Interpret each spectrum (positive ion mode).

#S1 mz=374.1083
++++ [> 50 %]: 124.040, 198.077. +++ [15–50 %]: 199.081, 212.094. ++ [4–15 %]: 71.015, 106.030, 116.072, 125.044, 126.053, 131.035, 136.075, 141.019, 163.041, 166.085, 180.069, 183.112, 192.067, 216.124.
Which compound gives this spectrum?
Ion C15H20NO10+, likely [M+H]+ of C15H19NO10; structure open. Retention 0.6 min.
Peak formulas, by exact mass: m/z 116.072 C5H10NO2+; m/z 124.040 C6H6NO2+; m/z 131.035 C5H7O4+; m/z 141.019 C6H5O4+; m/z 192.067 C10H10NO3+; m/z 198.077 C9H12NO4+; m/z 212.094 C10H14NO4+
Chance of each structure for C15H19NO10 [M+H]+: O=C(OCC(O)COC1OC(C(=O)O)C(O)C(O)C1O)c1cccnc1 (in silico) 0.16; O=C(OCC(CO)OC1OC(C(=O)O)C(O)C(O)C1O)c1cccnc1 (in silico) 0.07; other 0.77

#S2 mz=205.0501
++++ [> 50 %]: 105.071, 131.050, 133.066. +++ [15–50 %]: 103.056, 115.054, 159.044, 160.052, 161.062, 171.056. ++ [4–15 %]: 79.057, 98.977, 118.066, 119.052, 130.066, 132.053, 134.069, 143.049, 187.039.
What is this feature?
Ion C11H9O4+, likely [M+H]+ of C11H8O4; structure open. Retention 2.3 min.
Peak formulas, by exact mass: m/z 103.056 C8H7+; m/z 105.071 C8H9+ (loss of C3O4); m/z 115.054 C9H7+ (loss of C2H2O4); m/z 131.050 C9H7O+ (loss of C2H2O3); m/z 133.066 C9H9O+ (loss of C2O3); m/z 159.044 C10H7O2+ (loss of CH2O2); m/z 160.052 C10H8O2+•; m/z 187.039 C11H7O3+ (loss of H2O)
Chance of each structure for C11H8O4 [M+H]+: 3,5-dihydroxynaphthalene-1-carboxylic acid, O=C(O)c1cc(O)cc2c(O)cccc12 0.11; other 0.89

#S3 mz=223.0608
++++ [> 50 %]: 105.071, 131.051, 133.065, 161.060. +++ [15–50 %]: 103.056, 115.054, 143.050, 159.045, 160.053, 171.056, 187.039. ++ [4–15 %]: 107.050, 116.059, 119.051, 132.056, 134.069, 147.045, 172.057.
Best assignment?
Ion formula C11H11O5+; adduct and structure open. Retention 2.3 min.
Peak formulas, by exact mass: m/z 103.056 C8H7+; m/z 105.071 C8H9+; m/z 107.050 C7H7O+; m/z 115.054 C9H7+; m/z 131.051 C9H7O+ (loss of C2H4O4); m/z 133.065 C9H9O+ (loss of C2H2O4); m/z 143.050 C10H7O+ (loss of CH4O4); m/z 147.045 C9H7O2+ (loss of C2H4O3); m/z 159.045 C10H7O2+ (loss of CH2O2 + H2O); m/z 160.053 C10H8O2+•; m/z 161.060 C10H9O2+ (loss of CH2O3); m/z 187.039 C11H7O3+ (loss of 2 H2O)

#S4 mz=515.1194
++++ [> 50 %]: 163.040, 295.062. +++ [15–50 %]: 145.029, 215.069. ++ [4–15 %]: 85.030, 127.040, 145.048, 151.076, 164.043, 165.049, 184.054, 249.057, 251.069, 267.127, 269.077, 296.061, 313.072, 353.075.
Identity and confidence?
Ion formula C25H23O12+; adduct and structure open. Retention 2.4 min.
Peak formulas, by exact mass: m/z 127.040 C6H7O3+; m/z 145.029 C9H5O2+; m/z 151.076 C9H11O2+; m/z 163.040 C9H7O3+; m/z 249.057 C16H9O3+; m/z 295.062 C17H11O5+; m/z 313.072 C17H13O6+

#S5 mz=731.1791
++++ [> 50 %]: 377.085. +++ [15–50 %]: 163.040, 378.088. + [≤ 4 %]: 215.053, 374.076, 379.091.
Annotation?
Ion formula C32H36NaO18+; adduct and structure open. Likely class: Organooxygen compounds. Retention 2.5 min.
Peak formulas, by exact mass: m/z 163.040 C9H7O3+; m/z 377.085 C16H18NaO9+

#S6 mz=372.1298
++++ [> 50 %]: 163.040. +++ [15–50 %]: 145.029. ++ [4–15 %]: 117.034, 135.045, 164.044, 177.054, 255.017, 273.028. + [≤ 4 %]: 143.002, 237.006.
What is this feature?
Ion C16H22NO9+, likely [M+NH4]+ of C16H18O9; structure open. Likely class: Cinnamic acids and derivatives. Retention 2.5 min.
Peak formulas, by exact mass: m/z 117.034 C8H5O+; m/z 135.045 C8H7O2+; m/z 145.029 C9H5O2+; m/z 163.040 C9H7O3+
Chance of each structure for C16H18O9 [M+NH4]+: Chlorogenic Acid, O=C(C=Cc1ccc(O)c(O)c1)OC1CC(O)(C(=O)O)CC(O)C1O 0.10; other 0.90

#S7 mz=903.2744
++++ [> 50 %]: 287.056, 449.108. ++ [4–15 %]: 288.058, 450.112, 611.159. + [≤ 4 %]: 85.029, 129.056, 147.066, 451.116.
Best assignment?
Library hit: CC1OC(OCC2OC(Oc3c(-c4ccc(O)cc4)oc4cc(OC5OC(CO)C(O)C(O)C5OC5OC(C)C(O)C(O)C5O)cc(O)c4c3=O)C(O)C(O)C2O)C(O)C(O)C1O; C39H50O24; [M+H]+. Stereochemistry is not determined. Retention 2.7 min.
Peak formulas, by exact mass: m/z 85.029 C4H5O2+; m/z 129.056 C6H9O3+; m/z 147.066 C6H11O4+; m/z 287.056 C15H11O6+; m/z 449.108 C21H21O11+

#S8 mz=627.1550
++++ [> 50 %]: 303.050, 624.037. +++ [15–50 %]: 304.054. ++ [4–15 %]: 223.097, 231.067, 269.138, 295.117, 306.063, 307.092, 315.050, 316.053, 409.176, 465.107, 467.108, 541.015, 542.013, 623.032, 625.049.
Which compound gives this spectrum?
Ion formula C27H31O17+; adduct and structure open. Likely class: Flavonoids. Retention 2.8 min.
Peak formulas, by exact mass: m/z 223.097 C12H15O4+; m/z 231.067 C13H11O4+; m/z 303.050 C15H11O7+; m/z 315.050 C16H11O7+; m/z 465.107 C21H21O12+; m/z 467.108 C17H23O15+
Chance of each structure: Delphinidin 3,5-diglucoside, OCC1OC(Oc2cc3c(OC4OC(CO)C(O)C(O)C4O)cc(O)cc3[o+]c2-c2cc(O)c(O)c(O)c2)C(O)C(O)C1O as [M]+ 0.17; q-Gal-glu, O=c1c(OC2OC(CO)C(O)C(O)C2O)c(-c2ccc(O)c(O)c2)oc2cc(OC3OC(CO)C(O)C(O)C3O)cc(O)c12 as [M+H]+ 0.08; other 0.75

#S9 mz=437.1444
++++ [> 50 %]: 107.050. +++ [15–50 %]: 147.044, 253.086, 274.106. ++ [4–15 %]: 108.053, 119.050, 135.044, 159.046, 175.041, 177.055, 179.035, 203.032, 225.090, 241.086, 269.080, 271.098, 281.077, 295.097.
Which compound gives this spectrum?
C21H24O10, [M+H]+: Coatlin A or an isomer (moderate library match). O=C(c1ccc(O)c(C2OC(CO)C(O)C(O)C2O)c1O)C(O)Cc1ccc(O)cc1 The isomer O=C(Cc1ccc(O)cc1)C(O)c1ccc(O)c(C2OC(CO)C(O)C(O)C2O)c1O fits about as well. Retention 2.9 min.
Peak formulas, by exact mass: m/z 107.050 C7H7O+; m/z 119.050 C8H7O+; m/z 147.044 C9H7O2+; m/z 159.046 C10H7O2+; m/z 177.055 C10H9O3+; m/z 179.035 C9H7O4+; m/z 271.098 C16H15O4+; m/z 295.097 C18H15O4+

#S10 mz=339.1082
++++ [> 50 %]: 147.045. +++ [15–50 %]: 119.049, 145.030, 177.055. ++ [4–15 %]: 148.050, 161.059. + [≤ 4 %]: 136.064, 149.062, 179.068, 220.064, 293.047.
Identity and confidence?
Ion formula C16H19O8+; adduct and structure open. Retention 2.9 min.
Peak formulas, by exact mass: m/z 119.049 C8H7O+; m/z 145.030 C9H5O2+; m/z 147.045 C9H7O2+; m/z 177.055 C10H9O3+

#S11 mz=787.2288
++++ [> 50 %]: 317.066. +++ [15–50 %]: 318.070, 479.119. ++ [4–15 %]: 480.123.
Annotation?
Ion formula C34H43O21+; adduct and structure open. Likely class: Flavonoids. Retention 3.0 min.
Peak formulas, by exact mass: m/z 317.066 C16H13O7+; m/z 479.119 C22H23O12+
Chance of each structure: COc1cc(-c2oc3cc(OC4OC(COC5OC(C)C(O)C(O)C5O)C(O)C(O)C4O)cc(O)c3c(=O)c2OC2OC(CO)C(O)C(O)C2O)ccc1O as [M+H]+ 0.12; COc1cc(-c2oc3cc(OC4OC(CO)C(O)C(O)C4O)cc(O)c3c(=O)c2OC2OC(COC3OC(C)C(O)C(O)C3O)C(O)C(O)C2O)ccc1O as [M+H]+ 0.08; COc1ccc(-c2oc3cc(OC4OC(CO)C(O)C(O)C4O)cc(O)c3c(=O)c2OC2OC(COC3OC(C)C(O)C(O)C3O)C(O)C(O)C2O)cc1O as [M+H]+ 0.07; COc1cc(-c2[o+]c3cc(O)cc(OC4OC(CO)C(O)C(O)C4O)c3cc2OC2OC(COC3OC(C)C(O)C(O)C3O)C(O)C(O)C2O)cc(O)c1O as [M]+ 0.07; other 0.66

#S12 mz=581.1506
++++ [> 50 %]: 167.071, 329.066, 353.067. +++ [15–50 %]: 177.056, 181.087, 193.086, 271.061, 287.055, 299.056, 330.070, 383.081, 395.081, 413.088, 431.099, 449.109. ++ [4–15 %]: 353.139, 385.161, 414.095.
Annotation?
Ion formula C26H29O15+; adduct and structure open. Likely class: Flavonoids. Retention 3.1 min.
Peak formulas, by exact mass: m/z 167.071 C9H11O3+; m/z 177.056 C10H9O3+; m/z 181.087 C10H13O3+; m/z 193.086 C11H13O3+; m/z 271.061 C15H11O5+; m/z 287.055 C15H11O6+; m/z 299.056 C16H11O6+; m/z 329.066 C17H13O7+; m/z 353.067 C19H13O7+; m/z 353.139 C21H21O5+; m/z 413.088 C21H17O9+; m/z 414.095 C21H18O9+•; m/z 431.099 C21H19O10+; m/z 449.109 C21H21O11+

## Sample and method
Organism: Ceratotherium simum simum
MS platform: maXis
Study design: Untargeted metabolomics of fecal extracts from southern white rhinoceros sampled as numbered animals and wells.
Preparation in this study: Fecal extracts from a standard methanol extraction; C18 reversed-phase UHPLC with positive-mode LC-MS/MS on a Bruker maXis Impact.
Material: feces
Method: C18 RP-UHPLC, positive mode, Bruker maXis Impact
Extract: methanol
Title: SD Zoo - TheWilds - Maxis
Repository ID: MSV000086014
